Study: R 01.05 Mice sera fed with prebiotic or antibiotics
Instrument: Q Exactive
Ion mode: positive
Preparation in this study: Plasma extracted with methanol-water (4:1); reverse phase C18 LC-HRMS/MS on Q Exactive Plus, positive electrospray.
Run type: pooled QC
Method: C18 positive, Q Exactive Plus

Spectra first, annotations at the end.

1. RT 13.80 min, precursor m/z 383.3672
# tall (20-100%)
67.0550 [C5H7+] 81.0706 [C6H9+] 95.0861 [C7H11+] 109.1017 [C8H13+] 147.1170 [C11H15+] 161.1326 [C12H17+] 383.3675 [C28H47+ precursor]
# medium (5-20%)
55.0551 [C4H7+] 57.0708 [C4H9+] 69.0707 [C5H9+] 71.0863 [C5H11+] 83.0862 [C6H11+] 93.0704 [C7H9+] 105.0704 [C8H9+] 107.0860 [C8H11+] 119.0859 [C9H11+] 121.1013 [C9H13+] 135.1169 [C10H15+]
2. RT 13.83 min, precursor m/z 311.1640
# tall (20-100%)
135.0443 [C8H7O2+ methylenedioxybenzyl or methoxybenzoyl] 161.0962 [C11H13O+ (piece *C(=O)c1ccc(C(C)(C)C)cc1)] 311.1643 [C20H23O3+ precursor]
# medium (5-20%)
57.0708 [C4H9+ (piece *C(C)(C)C)] 177.0547 [C10H9O3+ (piece *C(=O)CC(=O)c1ccc(OC)cc1)]
# short (0-5%)
68.9977 [C3HO2+]
3. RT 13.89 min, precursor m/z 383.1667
# tall (20-100%)
55.0551 [C4H7+] 57.0708 [C4H9+] 67.0551 [C5H7+] 69.0707 [C5H9+] 79.0551 [C6H7+] 81.0707 [C6H9+] 83.0863 [C6H11+] 91.0549 [C7H7+] 93.0705 [C7H9+] 95.0862 [C7H11+] 105.0704 [C8H9+] 107.0859 [C8H11+] 109.1017 [C8H13+] 119.0859 [C9H11+] 133.1015 [C10H13+] 135.1170 [C10H15+] 147.1171 [C11H15+] 161.1328 [C12H17+]
4. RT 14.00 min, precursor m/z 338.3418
# tall (20-100%)
55.0552 [C4H7+] 57.0708 [C4H9+] 69.0707 [C5H9+] 81.0706 [C6H9+] 83.0862 [C6H11+] 97.1019 [C7H13+] 338.3419 [C22H44NO+ precursor]
# medium (5-20%)
67.0550 [C5H7+] 71.0863 [C5H11+] 85.1021 [C6H13+] 93.0706 [C7H9+] 95.0862 [C7H11+] 97.0656 [C6H9O+] 100.0763 [C5H10NO+] 109.1018 [C8H13+] 121.1015 [C9H13+] 303.3068 [C22H39+] 321.3156 [C22H41O+]
5. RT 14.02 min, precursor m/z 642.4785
# tall (20-100%)
73.0292 [C3H5O2+] 89.0604 [C4H9O2+] 642.4792 [C32H68NO11+ precursor]
# medium (5-20%)
133.0862 [C6H13O3+]
6. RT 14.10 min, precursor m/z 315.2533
# tall (20-100%)
55.0551 [C4H7+] 57.0708 [C4H9+ (piece *CCCC)] 69.0708 [C5H9+] 81.0706 [C6H9+] 93.0705 [C7H9+] 97.1019 [C7H13+] 121.1017 [C9H13+] 139.1119 [C9H15O+] 203.1281 [C10H19O4+] 259.1912 [C14H27O4+ (piece *OC(=O)CCCCCCCCC(=O)OCCCC)]
# medium (5-20%)
67.0550 [C5H7+] 79.0551 [C6H7+] 83.0500 [C5H7O+] 95.0861 [C7H11+] 97.0654 [C6H9O+] 107.0861 [C8H11+] 149.0962 [C10H13O+] 185.1177 [C10H17O3+]
7. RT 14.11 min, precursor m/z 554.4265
# tall (20-100%)
73.0292 [C3H5O2+] 89.0604 [C4H9O2+] 133.0863 [C6H13O3+] 554.4266 [C28H60NO9+ precursor]
# medium (5-20%)
91.0581 371.1020
# short (0-5%)
57.0707 [C4H9+] 225.0434
8. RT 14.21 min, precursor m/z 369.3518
# tall (20-100%)
67.0551 [C5H7+] 81.0706 [C6H9+] 95.0862 [C7H11+] 109.1017 [C8H13+] 147.1171 [C11H15+] 161.1326 [C12H17+] 369.3523 [C27H45+ precursor]
# medium (5-20%)
55.0552 [C4H7+] 57.0708 [C4H9+] 69.0708 [C5H9+] 71.0864 [C5H11+] 83.0864 [C6H11+] 93.0706 [C7H9+] 105.0707 [C8H9+] 107.0859 [C8H11+] 123.1175 [C9H15+] 133.1017 [C10H13+] 135.1174 [C10H15+]
9. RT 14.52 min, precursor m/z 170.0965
# tall (20-100%)
93.0579 [C6H7N+•] 170.0965 [C12H12N+ precursor]
# medium (5-20%)
92.0500 [C6H6N+]
# short (0-5%)
55.0547 [C4H7+] 55.9352 65.0393 [C5H5+] 72.0451 88.9694 89.0716 110.0442 128.9513 146.9620 153.0707 [C12H9+]
10. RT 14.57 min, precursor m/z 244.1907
# tall (20-100%)
55.0551 [C4H7+] 57.0708 [C4H9+] 67.0550 [C5H7+] 69.0707 [C5H9+] 81.0705 [C6H9+] 83.0862 [C6H11+] 93.0705 [C7H9+] 95.0860 [C7H11+] 97.1016 [C7H13+] 107.0858 [C8H11+] 107.9675 121.1018 [C9H13+] 163.1482 [C12H19+] 181.1587 [C12H21O+] 244.1908 [C13H26NO3+ precursor]
# medium (5-20%)
71.0863 [C5H11+] 79.0549 [C6H7+] 226.1804 [C13H24NO2+]
11. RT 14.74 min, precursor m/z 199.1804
# tall (20-100%)
74.0971 [C4H12N+] 100.0761 [C5H10NO+] 199.1803 [C11H23N2O+ precursor]
# medium (5-20%)
72.0451 [C3H6NO+] 83.0859 [C6H11+] 90.9771
12. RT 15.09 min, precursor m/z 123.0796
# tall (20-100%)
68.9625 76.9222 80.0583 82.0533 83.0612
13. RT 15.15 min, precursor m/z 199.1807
# tall (20-100%)
74.0972 [C4H12N+] 100.0763 [C5H10NO+] 199.1805 [C11H23N2O+ precursor]
# medium (5-20%)
55.0552 [C4H7+] 72.0451 [C3H6NO+] 90.9774
# short (0-5%)
83.0863 [C6H11+]
14. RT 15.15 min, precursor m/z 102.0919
# tall (20-100%)
58.0660 [C3H8N+] 102.0919 [C5H12NO+ precursor]
# medium (5-20%)
56.0503 [C3H6N+] 59.0739 60.0452 [C2H6NO+] 74.0607 [C3H8NO+] 74.0971 [C4H12N+]
# short (0-5%)
60.0816 [C3H10N+] 61.0293 61.0486 72.0816 [C4H10N+] 76.9728
15. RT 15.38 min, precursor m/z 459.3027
# tall (20-100%)
57.0708 [C4H9+] 95.0498 235.0521 [C12H12O3P+] 291.1149 [C16H20O3P+] 347.1770 403.2403 [C24H36O3P+] 459.3033 [C28H44O3P+ precursor]
# medium (5-20%)
141.0105 147.1171 [C11H15+]
# short (0-5%)
105.9999 108.0301 262.0156

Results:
1 (383.3672): Ion formula C28H47+; adduct and structure open. Likely class: Steroids and steroid derivatives.
Chance of each structure: 0.26 Campesterol, CC(C)C(C)CCC(C)C1CCC2C3CC=C4CC(O)CCC4(C)C3CCC12C as [M+H-H2O]+; 0.04 6alpha-hydroxycampestanol, CC(C)C(C)CCC(C)C1CCC2C3CC(O)C4CC(O)CCC4(C)C3CCC12C as [M+H-2H2O]+; 0.70 other
2 (311.1640): [M+H]+ of Avobenzone (C20H22O3); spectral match. COc1ccc(C(=O)CC(=O)c2ccc(C(C)(C)C)cc2)cc1
3 (383.1667): Formula C17H28O8 ([M+Na]+), rings plus double bonds: 4. No structure assigned.
4 (338.3418): [M+H]+ of FA 22:1 amide, C22H43NO; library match, given at the level the spectrum supports. Double-bond position and branching are not determined.
5 (642.4785): C32H68NO11+; most likely C32H64O11 as [M+NH4]+. No structure assigned.
Chance of each structure for C32H64O11 [M+NH4]+: 0.15 CCCCCCCCCCCCCOCCOCCOCCOCCOCCOCCOCCOCCOCCOC=O (in silico); 0.05 CCCCCCCCCCCCCOCCOCCOCCOCCOCCOCCOCCOCCOCCC(=O)O; 0.80 other
6 (315.2533): [M+H]+, C18H34O4, CCCCOC(=O)CCCCCCCCC(=O)OCCCC, Dibutyl sebacate [level 2]
7 (554.4265): C28H60NO9+; most likely C28H56O9 as [M+NH4]+. No structure assigned.
Chance of each structure for C28H56O9 [M+NH4]+: 0.25 CCCCCCCCCCCCCC(=O)OCCOCCOCCOCCOCCOCCOCCO; 0.75 other
8 (369.3518): Ion formula C27H45+; adduct and structure open. Likely class: Steroids and steroid derivatives.
9 (170.0965): Ion formula C12H12N+; adduct and structure open. Likely class: Benzene and substituted derivatives.
10 (244.1907): Ion formula C13H26NO3+; adduct and structure open.
11 (199.1804): C11H23N2O+; most likely C11H22N2O as [M+H]+. No structure assigned.
Chance of each structure for C11H22N2O [M+H]+: 0.20 3-cyclohexyl-1,1-diethylurea, CCN(CC)C(=O)NC1CCCCC1; 0.80 other
12 (123.0796): Not annotated.
13 (199.1807): C11H23N2O+; most likely C11H22N2O as [M+H]+. No structure assigned. Likely class: Organic carbonic acids and derivatives.
Chance of each structure for C11H22N2O [M+H]+: 0.20 3-cyclohexyl-1,1-diethylurea, CCN(CC)C(=O)NC1CCCCC1; 0.80 other
14 (102.0919): Ion formula C5H12NO+; adduct and structure open. Likely class: Organonitrogen compounds.
15 (459.3027): Ion formula C28H44O3P+; adduct and structure open. Likely class: Benzene and substituted derivatives.
